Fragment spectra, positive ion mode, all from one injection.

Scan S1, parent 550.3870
peak 60.082 153 C3H10N+; peak 71.074 62; peak 86.097 459 C5H12N+; peak 98.985 38; peak 104.108 971 C5H14NO+; peak 125.000 299 C2H6O4P+; peak 184.074 999 C5H15NO4P+; peak 532.377 99 C28H55NO6P+ loss of H2O; peak 550.388 279 C28H57NO7P+ precursor
lysophosphatidylcholine; LPC 20:1; C28H56NO7P; [M+H]+. Collision energy 27.5.

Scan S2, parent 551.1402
peak 67.019 61 C4H3O+; peak 68.998 32; peak 85.029 37; peak 117.034 48 C8H5O+; peak 127.039 41 C6H7O3+; peak 137.060 43 C8H9O2+; peak 145.029 124 C9H5O2+; peak 151.076 42 C9H11O2+; peak 153.018 999 C7H5O4+; peak 171.029 202 C7H7O5+; peak 177.055 174 C10H9O3+; peak 179.034 73 C9H7O4+; peak 218.212 73; peak 303.087 768 C16H15O6+
Likely formula C25H26O14 ([M+H]+, ion C25H27O14+). Likely class: Flavonoids. (p = 0.96). Collision energy 27.5.
Structure candidates for C25H26O14 [M+H]+, most likely first: COc1ccc(C2CC(=O)c3c(O)cc(OC4OC(COC(=O)CC(=O)O)C(O)C(O)C4O)cc3O2)cc1O (in silico) (19%); none of these (81%)

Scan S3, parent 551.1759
peak 53.039 31; peak 69.034 68 C4H5O+; peak 81.034 78 C5H5O+; peak 85.029 137 C4H5O2+; peak 87.008 69 C3H3O3+; peak 97.029 52 C5H5O2+; peak 99.045 31; peak 105.019 33; peak 107.050 999 C7H7O+; peak 109.029 63 C6H5O2+; peak 127.039 107 C6H7O3+; peak 145.049 32; peak 149.060 51 C9H9O2+; peak 155.070 80 C8H11O3+; peak 159.029 32; peak 179.071 52 C10H11O3+; peak 197.081 548 C10H13O4+; peak 303.123 699 C17H19O5+
Composition C26H31O13+; not identified further. (p = 0.99). Collision energy 27.5.

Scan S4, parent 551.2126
peak 55.019 38; peak 69.034 38; peak 79.055 105 C6H7+; peak 85.029 34 C4H5O2+; peak 91.055 70 C7H7+; peak 95.050 34; peak 103.055 259 C8H7+; peak 105.070 765 C8H9+; peak 115.055 164 C9H7+; peak 118.041 89; peak 131.049 157 C9H7O+; peak 133.065 591 C9H9O+; peak 137.060 103 C8H9O2+; peak 143.061 47; peak 147.044 70 C9H7O2+; peak 148.052 75; peak 161.060 999 C10H9O2+; peak 163.076 135 C10H11O2+; peak 167.070 33 C9H11O3+; peak 181.049 49 C9H9O4+; peak 191.070 605 C11H11O3+; peak 193.086 347 C11H13O3+; peak 287.104 35; peak 357.109 54
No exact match. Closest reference: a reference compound, COc1ccc(C(OC2OC(CO)C(O)C(O)C2O)C(CO)Oc2ccc(C=CCO)cc2OC)cc1O ([M+H-H2O]+ 521.2017), shifted by +30.0106 (+CH2O). 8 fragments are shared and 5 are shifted. That gives C27H35O12+. The scaffold is a hypothesis. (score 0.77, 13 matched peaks). Collision energy 27.5.

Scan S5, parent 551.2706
peak 67.055 72 C5H7+; peak 69.034 72 C4H5O+; peak 69.071 74 C5H9+; peak 70.066 58; peak 79.055 57 C6H7+; peak 81.071 185 C6H9+; peak 85.029 91 C4H5O2+; peak 85.065 79 C5H9O+; peak 91.054 80 C7H7+; peak 93.070 203 C7H9+; peak 95.086 140 C7H11+; peak 97.065 88 C6H9O+; peak 105.070 163 C8H9+; peak 107.086 467 C8H11+; peak 109.065 76 C7H9O+; peak 109.102 154 C8H13+; peak 119.086 91 C9H11+; peak 121.066 80 C8H9O+; peak 121.102 272 C9H13+; peak 123.081 90 C8H11O+; peak 131.086 114 C10H11+; peak 133.101 283 C10H13+; peak 135.081 101 C9H11O+; peak 135.117 59 C10H15+; peak 137.096 97 C9H13O+; peak 139.112 91 C9H15O+; peak 145.101 55 C11H13+; peak 147.117 82 C11H15+; peak 149.096 100 C10H13O+; peak 149.133 306 C11H17+; peak 151.112 119 C10H15O+; peak 163.149 186 C12H19+; peak 173.133 242 C13H17+; peak 191.143 772 C13H19O+; peak 209.154 466 C13H21O2+; peak 227.164 999 C13H23O3+
Composition C25H43O13+; not identified further. (p = 1.00). Collision energy 27.5.

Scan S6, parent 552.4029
peak 57.071 32; peak 60.082 183 C3H10N+; peak 71.074 68; peak 86.097 496 C5H12N+; peak 98.985 39; peak 104.108 999 C5H14NO+; peak 125.000 275 C2H6O4P+; peak 184.074 998 C5H15NO4P+; peak 534.392 70 C28H57NO6P+ loss of H2O; peak 552.403 305 C28H59NO7P+ precursor
LPC 20:0, C28H58NO7P, [M+H]+; lysophosphatidylcholine by its class-specific fragments. Branching and the place of the chain on the backbone are not determined. Collision energy 27.5.

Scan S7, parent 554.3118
peak 55.055 30 C4H7+; peak 58.066 30 C3H8N+; peak 60.045 53 C2H6NO+; peak 67.055 61 C5H7+; peak 69.034 35 C4H5O+; peak 69.071 27 C5H9+; peak 79.055 43 C6H7+; peak 81.071 57 C6H9+; peak 83.050 24 C5H7O+; peak 84.082 47 C5H10N+; peak 91.055 44 C7H7+; peak 93.071 31 C7H9+; peak 95.086 47 C7H11+; peak 105.070 42 C8H9+; peak 107.086 81 C8H11+; peak 109.102 51 C8H13+; peak 119.086 21 C9H11+; peak 121.065 31 C8H9O+; peak 135.081 40 C9H11O+; peak 137.060 144 C8H9O2+; peak 143.086 23 C11H11+; peak 147.081 25 C10H11O+; peak 151.075 83 C9H11O2+; peak 159.081 27 C11H11O+; peak 161.060 45 C10H9O2+; peak 161.096 24 C11H13O+; peak 163.076 88 C10H11O2+; peak 175.076 83 C11H11O2+; peak 177.091 51 C11H13O2+; peak 189.091 58 C12H13O2+; peak 229.121 44; peak 231.138 60 C15H19O2+; peak 248.165 21 C15H22NO2+; peak 512.302 47 C30H42NO6+ loss of C2H2O; peak 536.301 26 C32H42NO6+ loss of H2O; peak 554.312 999 C32H44NO7+ precursor
Ion formula probably C32H44NO7+. (p = 0.82). Collision energy 27.5.

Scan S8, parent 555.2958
peak 55.055 758 C4H7+; peak 67.055 118 C5H7+; peak 69.071 54 C5H9+; peak 79.055 130 C6H7+; peak 81.071 193 C6H9+; peak 83.050 999 C5H7O+; peak 91.055 158 C7H7+; peak 93.070 107 C7H9+; peak 95.050 83 C6H7O+; peak 95.086 153 C7H11+; peak 105.070 158 C8H9+; peak 107.086 61 C8H11+; peak 117.070 84 C9H9+; peak 119.086 92 C9H11+; peak 128.062 69; peak 129.070 86 C10H9+; peak 131.086 70 C10H11+; peak 141.070 69 C11H9+; peak 142.078 106 C11H10+•; peak 143.086 82 C11H11+; peak 145.065 64 C10H9O+; peak 152.062 58; peak 154.078 56; peak 155.086 59 C12H11+; peak 157.101 57 C12H13+; peak 161.060 102 C10H9O2+; peak 167.086 113 C13H11+; peak 169.101 89 C13H13+; peak 185.096 144 C13H13O+; peak 195.081 86 C14H11O+; peak 197.097 89 C14H13O+; peak 213.091 205 C14H13O2+; peak 215.107 63 C14H15O2+; peak 241.086 149 C15H13O3+; peak 243.102 127 C15H15O3+; peak 259.096 69
Composition C32H43O8+; not identified further. (p = 0.93). Collision energy 27.5.

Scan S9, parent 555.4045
peak 55.055 189 C4H7+; peak 67.055 689 C5H7+; peak 69.071 228 C5H9+; peak 71.050 151 C4H7O+; peak 79.055 654 C6H7+; peak 81.071 719 C6H9+; peak 83.050 109 C5H7O+; peak 83.086 114 C6H11+; peak 91.055 629 C7H7+; peak 93.070 731 C7H9+; peak 95.050 490 C6H7O+; peak 95.086 452 C7H11+; peak 97.065 135 C6H9O+; peak 105.070 428 C8H9+; peak 107.050 313 C7H7O+; peak 107.086 305 C8H11+; peak 109.102 181 C8H13+; peak 117.070 185 C9H9+; peak 119.086 322 C9H11+; peak 121.102 212 C9H13+; peak 129.070 98 C10H9+; peak 131.086 104 C10H11+; peak 133.065 135 C9H9O+; peak 133.101 187 C10H13+; peak 135.117 125 C10H15+; peak 143.086 147 C11H11+; peak 145.101 105 C11H13+; peak 159.117 127 C12H15+; peak 161.133 140 C12H17+; peak 163.112 124 C11H15O+; peak 177.127 92; peak 179.143 468 C12H19O+; peak 185.133 159 C14H17+; peak 203.143 123 C14H19O+; peak 221.154 999 C14H21O2+; peak 555.404 620 C35H55O5+ precursor
Composition C35H55O5+; not identified further. (p = 0.97). Collision energy 27.5.

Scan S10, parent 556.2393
peak 91.055 42 C7H7+; peak 103.055 77 C8H7+; peak 115.055 31 C9H7+; peak 119.049 33; peak 122.036 53; peak 128.062 41; peak 129.070 173 C10H9+; peak 131.049 196 C9H7O+; peak 137.060 999 C8H9O2+; peak 153.055 63 C8H9O3+; peak 157.065 172 C11H9O+; peak 160.052 77; peak 161.060 80 C10H9O2+; peak 163.075 96 C10H11O2+; peak 172.052 38; peak 174.068 65; peak 175.076 364 C11H11O2+; peak 187.076 382 C12H11O2+; peak 189.091 319 C12H13O2+; peak 205.086 52 C12H13O3+; peak 217.086 91 C13H13O3+; peak 219.081 34 C16H11O+; peak 231.080 37 C17H11O+; peak 248.084 34; peak 263.108 47 C18H15O2+; peak 270.089 39; peak 271.097 38 C16H15O4+; peak 279.101 59; peak 291.102 103 C19H15O3+; peak 311.128 163; peak 323.128 167; peak 341.138 278
C26H34O12, [M+NH4]+, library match (level 2). SMILES COc1cc(C(O)C2COC(c3ccc(OC4OC(CO)C(O)C(O)C4O)c(OC)c3)C2CO)ccc1O The isomer Olivil 4'-O-glucoside (COc1cc(C2OCC(O)(Cc3ccc(OC4OC(CO)C(O)C(O)C4O)c(OC)c3)C2CO)ccc1O) fits about as well. Collision energy 27.5.

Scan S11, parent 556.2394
peak 69.034 40 C4H5O+; peak 70.066 60; peak 71.050 38; peak 79.055 37; peak 85.029 86 C4H5O2+; peak 91.055 246 C7H7+; peak 103.055 357 C8H7+; peak 105.034 51 C7H5O+; peak 105.070 165 C8H9+; peak 109.065 57 C7H9O+; peak 119.050 271 C8H7O+; peak 122.036 42; peak 129.070 89 C10H9+; peak 131.049 885 C9H7O+; peak 133.028 42 C8H5O2+; peak 133.065 149 C9H9O+; peak 137.060 999 C8H9O2+; peak 147.044 133 C9H7O2+; peak 149.060 52 C9H9O2+; peak 151.076 151 C9H11O2+; peak 157.065 68 C11H9O+; peak 161.060 517 C10H9O2+; peak 163.076 431 C10H11O2+; peak 175.075 256 C11H11O2+; peak 179.070 130 C10H11O3+; peak 187.075 219 C12H11O2+; peak 189.091 141 C12H13O2+; peak 205.086 83 C12H13O3+; peak 217.086 70 C13H13O3+; peak 251.107 46 C17H15O2+; peak 279.102 46 C18H15O3+; peak 291.102 67 C19H15O3+; peak 309.113 63; peak 311.128 199; peak 323.127 105; peak 341.139 152
Composition C26H38NO12+; not identified further. (p = 1.00). Collision energy 27.5.

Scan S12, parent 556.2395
peak 85.029 43; peak 103.055 64 C8H7+; peak 122.037 58; peak 125.060 32 C7H9O2+; peak 128.062 46; peak 129.070 180 C10H9+; peak 131.049 191 C9H7O+; peak 137.060 999 C8H9O2+; peak 153.055 54 C8H9O3+; peak 157.065 189 C11H9O+; peak 160.052 66; peak 161.060 52 C10H9O2+; peak 163.076 86 C10H11O2+; peak 174.068 72; peak 175.076 374 C11H11O2+; peak 187.076 328 C12H11O2+; peak 189.091 289 C12H13O2+; peak 205.086 36 C12H13O3+; peak 217.086 96 C13H13O3+; peak 231.081 33 C17H11O+; peak 247.076 39 C17H11O2+; peak 251.107 36 C17H15O2+; peak 263.107 48 C18H15O2+; peak 270.088 56; peak 271.096 42; peak 279.102 54 C18H15O3+; peak 283.098 31 C17H15O4+; peak 291.102 86 C19H15O3+; peak 311.128 180; peak 323.128 174; peak 341.138 260
[M+NH4]+ of C26H34O12; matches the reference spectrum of COc1cc(C(O)C2COC(c3ccc(OC4OC(CO)C(O)C(O)C4O)c(OC)c3)C2CO)ccc1O. Stereochemistry is not determined. Collision energy 27.5.

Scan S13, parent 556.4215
peak 55.055 168 C4H7+; peak 57.034 98 C3H5O+; peak 57.071 553 C4H9+; peak 67.055 245 C5H7+; peak 69.071 159 C5H9+; peak 70.066 230; peak 71.086 311 C5H11+; peak 79.055 230 C6H7+; peak 81.071 254 C6H9+; peak 83.086 182 C6H11+; peak 85.102 203 C6H13+; peak 88.077 105; peak 89.060 208; peak 93.071 388 C7H9+; peak 95.086 551 C7H11+; peak 102.092 79; peak 104.107 139; peak 105.070 85 C8H9+; peak 107.050 74 C7H7O+; peak 107.086 259 C8H11+; peak 117.071 93 C9H9+; peak 119.086 73 C9H11+; peak 121.101 110 C9H13+; peak 133.086 85; peak 135.117 438 C10H15+; peak 145.101 250 C11H13+; peak 146.118 92; peak 163.112 507 C11H15O+; peak 181.122 95 C11H17O2+; peak 227.128 839 C12H19O4+; peak 256.263 214; peak 283.154 503 C15H23O5+; peak 283.264 638 C18H35O2+; peak 300.290 342; peak 313.274 912 C19H37O3+; peak 521.384 999 C31H53O6+ loss of H2O + NH3
Composition C31H58NO7+; not identified further. (p = 0.99). Collision energy 27.5.

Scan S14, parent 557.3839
peak 55.055 261 C4H7+; peak 67.055 536 C5H7+; peak 69.071 230 C5H9+; peak 79.055 445 C6H7+; peak 81.071 455 C6H9+; peak 83.086 155 C6H11+; peak 91.055 547 C7H7+; peak 93.071 480 C7H9+; peak 95.086 415 C7H11+; peak 105.071 376 C8H9+; peak 107.086 291 C8H11+; peak 109.102 195 C8H13+; peak 117.070 232 C9H9+; peak 119.086 384 C9H11+; peak 121.101 159 C9H13+; peak 129.070 240 C10H9+; peak 131.086 380 C10H11+; peak 133.101 290 C10H13+; peak 143.086 226 C11H11+; peak 145.101 353 C11H13+; peak 147.117 218 C11H15+; peak 155.086 235 C12H11+; peak 157.102 244 C12H13+; peak 159.117 198 C12H15+; peak 169.102 245 C13H13+; peak 171.117 303 C13H15+; peak 181.101 154 C14H13+; peak 183.117 193 C14H15+; peak 185.133 166 C14H17+; peak 197.133 155 C15H17+; peak 259.205 149; peak 447.327 267 C31H43O2+ loss of C3H10O4; peak 465.337 288 C31H45O3+ loss of C3H8O3; peak 483.349 214 C31H47O4+ loss of C3H6O2; peak 539.374 999 C34H51O5+ loss of H2O; peak 557.388 543 C34H53O6+ precursor
Composition C34H53O6+; not identified further. (p = 1.00). Collision energy 27.5.

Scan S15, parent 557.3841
peak 55.055 261 C4H7+; peak 67.055 535 C5H7+; peak 69.071 216 C5H9+; peak 79.055 427 C6H7+; peak 81.071 392 C6H9+; peak 83.086 131 C6H11+; peak 91.055 426 C7H7+; peak 93.071 373 C7H9+; peak 95.086 304 C7H11+; peak 105.070 444 C8H9+; peak 107.086 228 C8H11+; peak 109.102 154 C8H13+; peak 117.070 188 C9H9+; peak 119.086 311 C9H11+; peak 129.070 252 C10H9+; peak 131.086 341 C10H11+; peak 133.102 178 C10H13+; peak 143.086 268 C11H11+; peak 145.101 266 C11H13+; peak 147.117 177 C11H15+; peak 155.086 192 C12H11+; peak 157.102 213 C12H13+; peak 159.117 208 C12H15+; peak 161.133 144 C12H17+; peak 169.101 245 C13H13+; peak 171.117 273 C13H15+; peak 181.101 152 C14H13+; peak 183.117 218 C14H15+; peak 185.132 158 C14H17+; peak 197.133 168 C15H17+; peak 259.206 150 C18H27O+; peak 447.326 292; peak 465.338 298 C31H45O3+ loss of C3H8O3; peak 483.349 182 C31H47O4+ loss of C3H6O2; peak 539.374 999 C34H51O5+ loss of H2O; peak 557.384 610 C34H53O6+ precursor
Composition C34H53O6+; not identified further. (p = 1.00). Collision energy 27.5.

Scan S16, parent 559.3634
peak 55.055 424 C4H7+; peak 67.055 684 C5H7+; peak 69.071 216 C5H9+; peak 79.055 627 C6H7+; peak 81.071 714 C6H9+; peak 83.050 121 C5H7O+; peak 83.086 211 C6H11+; peak 91.055 660 C7H7+; peak 93.071 704 C7H9+; peak 95.050 112 C6H7O+; peak 95.086 433 C7H11+; peak 97.102 232 C7H13+; peak 105.070 440 C8H9+; peak 107.086 405 C8H11+; peak 109.102 227 C8H13+; peak 117.070 221 C9H9+; peak 119.086 344 C9H11+; peak 121.101 248 C9H13+; peak 125.097 139 C8H13O+; peak 131.086 330 C10H11+; peak 133.101 378 C10H13+; peak 135.117 198 C10H15+; peak 143.086 122 C11H11+; peak 145.101 243 C11H13+; peak 147.117 139 C11H15+; peak 157.101 129 C12H13+; peak 159.117 159 C12H15+; peak 161.096 157 C11H13O+; peak 315.232 234 C21H31O2+; peak 449.307 131 C30H41O3+ loss of C3H10O4; peak 467.316 251 C30H43O4+ loss of C3H8O3; peak 485.326 177; peak 513.359 201 C32H49O5+ loss of CH2O2; peak 531.371 138 C32H51O6+ loss of CO; peak 541.353 553 C33H49O6+ loss of H2O; peak 559.363 999 C33H51O7+ precursor
Composition C33H51O7+; not identified further. (p = 0.95). Collision energy 27.5.

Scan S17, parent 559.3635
peak 55.055 407 C4H7+; peak 67.055 760 C5H7+; peak 69.071 246 C5H9+; peak 79.055 676 C6H7+; peak 81.071 699 C6H9+; peak 83.086 204 C6H11+; peak 91.055 639 C7H7+; peak 93.071 699 C7H9+; peak 95.086 480 C7H11+; peak 97.102 205 C7H13+; peak 105.070 512 C8H9+; peak 107.086 379 C8H11+; peak 109.029 161 C6H5O2+; peak 109.102 230 C8H13+; peak 117.070 186 C9H9+; peak 119.086 361 C9H11+; peak 121.101 303 C9H13+; peak 125.097 152 C8H13O+; peak 131.086 304 C10H11+; peak 133.101 428 C10H13+; peak 135.117 192 C10H15+; peak 143.086 186 C11H11+; peak 145.101 258 C11H13+; peak 147.117 167 C11H15+; peak 159.117 157 C12H15+; peak 161.096 150 C11H13O+; peak 161.133 136 C12H17+; peak 225.112 145; peak 315.232 166; peak 449.305 153; peak 467.317 288 C30H43O4+ loss of C3H8O3; peak 485.326 177 C30H45O5+ loss of C3H6O2; peak 513.358 177 C32H49O5+ loss of CH2O2; peak 531.368 147 C32H51O6+ loss of CO; peak 541.352 588; peak 559.363 999 C33H51O7+ precursor
Composition C33H51O7+; not identified further. (p = 0.95). Collision energy 27.5.

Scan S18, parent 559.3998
peak 53.040 125 C4H5+; peak 55.055 290 C4H7+; peak 57.034 130 C3H5O+; peak 67.055 889 C5H7+; peak 69.071 226 C5H9+; peak 79.055 969 C6H7+; peak 81.071 936 C6H9+; peak 83.050 156 C5H7O+; peak 83.086 106 C6H11+; peak 91.055 737 C7H7+; peak 93.070 999 C7H9+; peak 95.050 182 C6H7O+; peak 95.086 620 C7H11+; peak 105.070 514 C8H9+; peak 107.086 312 C8H11+; peak 109.102 197 C8H13+; peak 117.070 174 C9H9+; peak 119.086 326 C9H11+; peak 121.101 236 C9H13+; peak 123.081 100 C8H11O+; peak 129.070 165 C10H9+; peak 131.086 201 C10H11+; peak 133.101 206 C10H13+; peak 135.117 138 C10H15+; peak 143.086 142 C11H11+; peak 145.101 210 C11H13+; peak 147.117 370 C11H15+; peak 159.117 113 C12H15+; peak 161.133 167 C12H17+; peak 171.117 234 C13H15+; peak 207.138 203 C13H19O2+; peak 261.222 141 C18H29O+; peak 281.175 503 C16H25O4+; peak 335.258 282 C21H35O3+; peak 541.389 674 C34H53O5+ loss of H2O; peak 559.404 202 C34H55O6+ precursor
Ion formula probably C34H55O6+. (p = 0.81). Collision energy 27.5.

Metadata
Source given for the study: Helianthus annuus
Mass spectrometer: Q Exactive
Project: Reference metabolome of Helianthus annuus, several tissues, redundant spectra removed
